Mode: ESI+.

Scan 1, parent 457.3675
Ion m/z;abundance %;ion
457.3679;79;precursor
439.3573;24;C30H47O2+ loss of H2O
421.3466;21;C30H45O+ loss of 2 H2O
301.2526;21;C21H33O+ loss of C9H16O2
283.2422;100;C21H31+ loss of C9H18O3
231.1745;42;C16H23O+
207.1745;39;C14H23O+
191.1796;19;C14H23+
189.1639;39;C14H21+
187.1483;24;C14H19+
147.1170;17;C11H15+
135.1170;16;C10H15+
127.0756;16;C7H11O2+
121.1015;56;C9H13+
The ion is C30H49O3+. (p = 0.99). RT 8.4 min.

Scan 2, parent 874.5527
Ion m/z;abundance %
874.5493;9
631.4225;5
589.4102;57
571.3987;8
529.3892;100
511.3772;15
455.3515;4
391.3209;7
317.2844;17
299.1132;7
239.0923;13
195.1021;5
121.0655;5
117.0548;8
Unassigned. RT 8.1 min.

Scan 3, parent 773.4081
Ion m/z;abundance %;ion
773.4086;100;precursor
713.3871;75;C38H58NaO11+ loss of C2H4O2
669.4000;4;
653.3666;76;
609.3730;8;
593.3450;65;C34H50NaO7+ loss of C6H12O6
549.3580;19;
533.3242;32;C32H46NaO5+
489.3347;18;
473.3018;8;C30H42NaO3+
451.3212;4;C30H43O3+
429.3118;4;C29H42NaO+
265.1798;3;C16H25O3+
135.0808;5;C9H11O+
Likely formula C40H62O13 ([M+Na]+, ion C40H62NaO13+). Class: Prenol lipids. (p = 0.97). RT 8.3 min.

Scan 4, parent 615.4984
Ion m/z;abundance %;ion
615.4985;100;precursor
597.4875;17;C39H65O4+ loss of H2O
539.2432;11;
339.2901;7;C21H39O3+
337.2738;20;C21H37O3+
335.2584;16;C21H35O3+
261.2216;16;C18H29O+
135.1169;8;C10H15+
123.1172;8;C9H15+
121.1014;9;C9H13+
109.1016;14;C8H13+
95.0860;17;C7H11+
81.0705;15;C6H9+
67.0550;8;C5H7+
The ion is C39H67O5+. Class: Glycerolipids. (p = 0.99). RT 8.2 min.

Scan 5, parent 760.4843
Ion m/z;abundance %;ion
605.4036;6;
545.3832;13;
503.3735;100;C31H51O5+
485.3631;25;
429.3363;4;C28H45O3+
411.3248;6;C28H43O2+
369.3154;11;C26H41O+
317.2844;19;C22H37O+
213.0756;9;C10H13O5+
169.0859;4;C9H13O3+
157.0494;4;C7H9O4+
121.0290;6;C7H5O2+
117.0546;5;C5H9O3+
95.0497;4;C6H7O+
Likely formula C39H66O13 ([M+NH4]+, ion C39H70NO13+). (p = 0.98). RT 8.1 min.

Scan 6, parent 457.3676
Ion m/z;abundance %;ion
457.3678;88;precursor
439.3573;25;C30H47O2+ loss of H2O
421.3466;23;C30H45O+ loss of 2 H2O
301.2526;23;C21H33O+ loss of C9H16O2
283.2422;100;C21H31+ loss of C9H18O3
231.1745;43;C16H23O+
207.1745;42;C14H23O+
191.1795;22;C14H23+
189.1639;41;C14H21+
187.1483;24;C14H19+
135.1170;16;C10H15+
127.0756;16;C7H11O2+
121.1015;54;C9H13+
95.0860;17;C7H11+
The ion is C30H49O3+. (p = 0.99). RT 8.3 min.

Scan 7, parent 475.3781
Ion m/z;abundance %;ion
457.3678;100;C30H49O3+ loss of H2O
439.3575;15;C30H47O2+ loss of 2 H2O
421.3469;11;C30H45O+ loss of 3 H2O
301.2527;21;C21H33O+ loss of C9H18O3
283.2422;77;C21H31+ loss of C9H20O4
249.1850;8;C16H25O2+
231.1744;28;C16H23O+
207.1745;21;C14H23O+
191.1796;7;C14H23+
189.1639;21;C14H21+
187.1483;9;C14H19+
135.1171;7;C10H15+
121.1015;28;C9H13+
95.0861;8;C7H11+
The ion is C30H51O4+. (p = 0.99). RT 8.4 min.

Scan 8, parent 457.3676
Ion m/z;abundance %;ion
457.3678;81;precursor
439.3571;23;C30H47O2+ loss of H2O
421.3466;22;C30H45O+ loss of 2 H2O
301.2525;23;C21H33O+ loss of C9H16O2
283.2421;100;C21H31+ loss of C9H18O3
231.1744;43;C16H23O+
207.1745;41;C14H23O+
191.1795;20;C14H23+
189.1639;42;C14H21+
187.1483;26;C14H19+
135.1170;16;C10H15+
127.0756;16;C7H11O2+
121.1014;57;C9H13+
95.0860;16;C7H11+
The ion is C30H49O3+. (p = 0.99). RT 8.4 min.

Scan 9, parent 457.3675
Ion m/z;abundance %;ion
457.3677;70;precursor
439.3580;23;C30H47O2+ loss of H2O
421.3466;21;C30H45O+ loss of 2 H2O
301.2525;23;C21H33O+ loss of C9H16O2
283.2421;100;C21H31+ loss of C9H18O3
231.1745;43;C16H23O+
207.1745;38;C14H23O+
191.1796;20;C14H23+
189.1639;44;C14H21+
187.1482;27;C14H19+
135.1170;16;C10H15+
127.0755;17;C7H11O2+
121.1015;55;C9H13+
95.0861;17;C7H11+
The ion is C30H49O3+. (p = 0.99). RT 8.4 min.

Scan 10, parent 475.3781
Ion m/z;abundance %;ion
457.3680;100;C30H49O3+ loss of H2O
439.3580;14;C30H47O2+ loss of 2 H2O
421.3464;11;C30H45O+ loss of 3 H2O
301.2527;20;C21H33O+ loss of C9H18O3
283.2423;75;C21H31+ loss of C9H20O4
249.1849;9;C16H25O2+
231.1745;30;C16H23O+
207.1745;23;C14H23O+
191.1795;7;C14H23+
189.1641;21;C14H21+
187.1483;11;C14H19+
135.1170;7;C10H15+
123.1172;7;C9H15+
121.1015;29;C9H13+
The ion is C30H51O4+. (p = 0.99). RT 8.4 min.

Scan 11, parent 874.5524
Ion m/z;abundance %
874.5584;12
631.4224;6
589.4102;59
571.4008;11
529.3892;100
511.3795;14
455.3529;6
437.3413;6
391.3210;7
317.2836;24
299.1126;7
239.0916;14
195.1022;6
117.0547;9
Not annotated. RT 8.2 min.

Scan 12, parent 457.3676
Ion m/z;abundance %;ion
457.3679;79;precursor
439.3575;23;C30H47O2+ loss of H2O
421.3468;19;C30H45O+ loss of 2 H2O
301.2526;22;C21H33O+ loss of C9H16O2
283.2422;100;C21H31+ loss of C9H18O3
231.1744;43;C16H23O+
207.1745;41;C14H23O+
191.1795;21;C14H23+
189.1640;41;C14H21+
187.1482;26;C14H19+
147.1170;17;C11H15+
135.1169;16;C10H15+
121.1014;57;C9H13+
95.0861;15;C7H11+
The ion is C30H49O3+. (p = 0.99). RT 8.4 min.

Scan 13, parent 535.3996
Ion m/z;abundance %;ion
457.3679;100;C30H49O3+ loss of C2H6O3
439.3576;16;C30H47O2+ loss of C2H8O4
421.3470;14;C30H45O+ loss of C2H10O5
301.2527;15;C21H33O+
283.2422;50;C21H31+
249.1849;8;C16H25O2+
231.1744;22;C16H23O+
207.1745;17;C14H23O+
191.1797;6;C14H23+
189.1640;15;C14H21+
187.1482;9;C14H19+
143.1068;27;C8H15O2+
121.1015;20;C9H13+
95.0860;6;C7H11+
Likely formula C32H54O6 ([M+H]+, ion C32H55O6+). (p = 0.83). RT 8.4 min.

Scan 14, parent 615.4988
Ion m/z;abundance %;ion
615.4983;100;precursor
597.4869;16;C39H65O4+ loss of H2O
523.4520;7;C36H59O2+ loss of C3H8O3
337.2736;21;C21H37O3+
335.2577;16;C21H35O3+
261.2212;15;C18H29O+
259.2057;7;C18H27O+
135.1172;10;C10H15+
133.1015;7;C10H13+
121.1015;9;C9H13+
109.1015;12;C8H13+
95.0861;16;C7H11+
81.0705;14;C6H9+
67.0551;8;C5H7+
The ion is C39H67O5+. Class: Glycerolipids. (p = 0.99). RT 8.3 min.

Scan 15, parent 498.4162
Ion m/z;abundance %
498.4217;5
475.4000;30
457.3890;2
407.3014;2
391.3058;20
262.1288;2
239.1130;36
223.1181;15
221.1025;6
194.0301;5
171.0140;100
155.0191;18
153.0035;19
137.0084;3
No annotation. RT 8.1 min.

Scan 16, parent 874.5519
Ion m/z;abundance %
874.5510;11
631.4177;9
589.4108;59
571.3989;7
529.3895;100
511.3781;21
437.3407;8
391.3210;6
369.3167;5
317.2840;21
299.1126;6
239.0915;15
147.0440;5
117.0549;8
Unknown. RT 8.2 min.

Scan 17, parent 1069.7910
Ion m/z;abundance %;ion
475.3786;13;C30H51O4+
457.3679;100;C30H49O3+
439.3573;9;C30H47O2+
421.3471;6;C30H45O+
301.2527;5;C21H33O+
283.2422;17;C21H31+
249.1850;3;
231.1745;6;C16H23O+
207.1744;6;C14H23O+
189.1637;3;
187.1484;2;
143.1068;16;C8H15O2+
125.0963;2;
121.1015;4;
The ion is C64H109O12+. (p = 0.93). RT 8.4 min.

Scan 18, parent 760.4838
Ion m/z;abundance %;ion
605.4059;8;
545.3843;14;
503.3734;100;C31H51O5+
485.3629;27;
411.3268;5;C28H43O2+
369.3151;10;C26H41O+
317.2840;18;C22H37O+
213.0759;10;C10H13O5+
195.0654;6;C10H11O4+
169.0860;5;C9H13O3+
157.0496;4;C7H9O4+
121.0287;7;C7H5O2+
117.0550;5;C5H9O3+
95.0496;6;C6H7O+
Likely formula C39H66O13 ([M+NH4]+, ion C39H70NO13+). (p = 0.98). RT 8.1 min.

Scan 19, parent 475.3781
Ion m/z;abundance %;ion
457.3680;100;C30H49O3+ loss of H2O
439.3571;18;C30H47O2+ loss of 2 H2O
421.3465;12;C30H45O+ loss of 3 H2O
301.2528;21;C21H33O+ loss of C9H18O3
283.2422;84;C21H31+ loss of C9H20O4
249.1851;10;C16H25O2+
231.1745;30;C16H23O+
207.1744;24;C14H23O+
191.1796;9;C14H23+
189.1640;25;C14H21+
187.1483;11;C14H19+
147.1168;8;C11H15+
123.1171;9;C9H15+
121.1015;35;C9H13+
The ion is C30H51O4+. (p = 0.99). RT 8.4 min.

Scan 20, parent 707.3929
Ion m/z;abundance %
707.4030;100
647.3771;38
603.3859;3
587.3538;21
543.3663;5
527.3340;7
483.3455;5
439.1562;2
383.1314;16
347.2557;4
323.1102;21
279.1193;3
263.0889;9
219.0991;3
Unassigned. RT 8.3 min.

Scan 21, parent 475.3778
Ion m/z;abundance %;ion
457.3679;100;C30H49O3+ loss of H2O
439.3575;14;C30H47O2+ loss of 2 H2O
421.3466;12;C30H45O+ loss of 3 H2O
301.2527;19;C21H33O+ loss of C9H18O3
283.2422;74;C21H31+ loss of C9H20O4
249.1852;9;C16H25O2+
231.1744;29;C16H23O+
207.1745;23;C14H23O+
191.1796;8;C14H23+
189.1640;20;C14H21+
187.1483;11;C14H19+
123.1172;7;C9H15+
121.1014;31;C9H13+
95.0861;9;C7H11+
The ion is C30H51O4+. (p = 0.99). RT 8.4 min.

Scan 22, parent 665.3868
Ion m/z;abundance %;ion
665.3859;100;precursor
647.3752;11;C34H56NaO10+ loss of H2O
605.3659;42;C32H54NaO9+ loss of C2H4O2
587.3567;27;
569.3452;7;
545.3430;26;C30H50NaO7+ loss of C4H8O4
527.3339;13;C30H48NaO6+ loss of C4H10O5
509.3236;6;
501.3585;7;C31H49O5+ loss of C3H9NaO6
485.3246;9;C28H46NaO5+ loss of C6H12O6
445.3325;25;C28H45O4+
423.3236;21;C27H44NaO2+
165.0547;22;C9H9O3+
83.0110;22;C2H4NaO2+
Likely formula C34H58O11 ([M+Na]+, ion C34H58NaO11+). (p = 0.95). RT 8.3 min.

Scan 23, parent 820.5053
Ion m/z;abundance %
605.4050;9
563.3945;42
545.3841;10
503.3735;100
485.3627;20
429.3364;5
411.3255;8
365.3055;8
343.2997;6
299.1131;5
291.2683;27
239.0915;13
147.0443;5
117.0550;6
Unassigned. RT 8.0 min.

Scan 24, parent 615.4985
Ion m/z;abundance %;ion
615.4985;100;precursor
597.4877;15;C39H65O4+ loss of H2O
523.4525;7;C36H59O2+ loss of C3H8O3
337.2739;22;C21H37O3+
335.2582;16;C21H35O3+
261.2213;17;C18H29O+
259.2056;7;C18H27O+
149.1325;7;C11H17+
135.1171;9;C10H15+
121.1014;9;C9H13+
109.1016;13;C8H13+
95.0861;17;C7H11+
81.0706;14;C6H9+
67.0550;9;C5H7+
The ion is C39H67O5+. Class: Glycerolipids. (p = 0.99). RT 8.2 min.

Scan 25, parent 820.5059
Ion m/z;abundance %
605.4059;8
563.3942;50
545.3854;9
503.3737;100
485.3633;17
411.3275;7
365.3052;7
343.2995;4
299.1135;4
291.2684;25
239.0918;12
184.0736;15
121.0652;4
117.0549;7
No confident match or formula. RT 8.1 min.

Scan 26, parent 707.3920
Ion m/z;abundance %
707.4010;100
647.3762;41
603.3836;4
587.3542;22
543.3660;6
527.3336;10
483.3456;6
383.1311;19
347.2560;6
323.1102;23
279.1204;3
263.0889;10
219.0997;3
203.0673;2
No confident match or formula. RT 8.3 min.

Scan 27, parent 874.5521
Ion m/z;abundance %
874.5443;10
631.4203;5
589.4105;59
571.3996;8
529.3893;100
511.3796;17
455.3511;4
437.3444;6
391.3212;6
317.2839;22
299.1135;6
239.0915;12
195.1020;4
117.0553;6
No confident match or formula. RT 8.2 min.

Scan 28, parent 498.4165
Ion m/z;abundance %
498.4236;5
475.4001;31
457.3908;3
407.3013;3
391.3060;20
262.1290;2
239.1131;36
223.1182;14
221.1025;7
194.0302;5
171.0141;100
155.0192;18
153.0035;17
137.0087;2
No annotation. RT 8.1 min.

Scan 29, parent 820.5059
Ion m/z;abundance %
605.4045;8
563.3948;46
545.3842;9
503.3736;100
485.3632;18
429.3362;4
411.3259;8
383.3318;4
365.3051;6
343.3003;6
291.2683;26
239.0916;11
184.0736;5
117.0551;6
Not annotated. RT 8.1 min.

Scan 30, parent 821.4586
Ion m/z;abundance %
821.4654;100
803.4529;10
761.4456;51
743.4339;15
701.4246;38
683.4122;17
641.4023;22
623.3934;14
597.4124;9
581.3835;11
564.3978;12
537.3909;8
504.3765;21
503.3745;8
Unknown. RT 8.1 min.

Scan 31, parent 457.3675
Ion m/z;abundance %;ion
457.3678;77;precursor
439.3575;23;C30H47O2+ loss of H2O
421.3467;22;C30H45O+ loss of 2 H2O
301.2524;22;C21H33O+ loss of C9H16O2
283.2421;100;C21H31+ loss of C9H18O3
231.1744;42;C16H23O+
207.1745;40;C14H23O+
191.1796;20;C14H23+
189.1639;41;C14H21+
187.1483;26;C14H19+
135.1170;17;C10H15+
127.0756;16;C7H11O2+
121.1015;59;C9H13+
95.0861;17;C7H11+
The ion is C30H49O3+. (p = 0.99). RT 8.4 min.

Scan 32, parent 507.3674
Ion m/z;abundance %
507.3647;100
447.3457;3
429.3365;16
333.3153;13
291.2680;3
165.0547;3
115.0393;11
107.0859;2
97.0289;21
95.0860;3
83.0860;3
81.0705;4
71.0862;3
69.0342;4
Not annotated. RT 8.1 min.

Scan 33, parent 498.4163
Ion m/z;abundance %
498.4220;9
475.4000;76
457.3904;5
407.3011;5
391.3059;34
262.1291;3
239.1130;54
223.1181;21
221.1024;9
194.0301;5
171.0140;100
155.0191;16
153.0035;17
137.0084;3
Unassigned. RT 8.1 min.

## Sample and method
Source: Betula populifolia
MS platform: Orbitrap Fusion
Material: flower
Setting: botanical garden, adult live plants
Project: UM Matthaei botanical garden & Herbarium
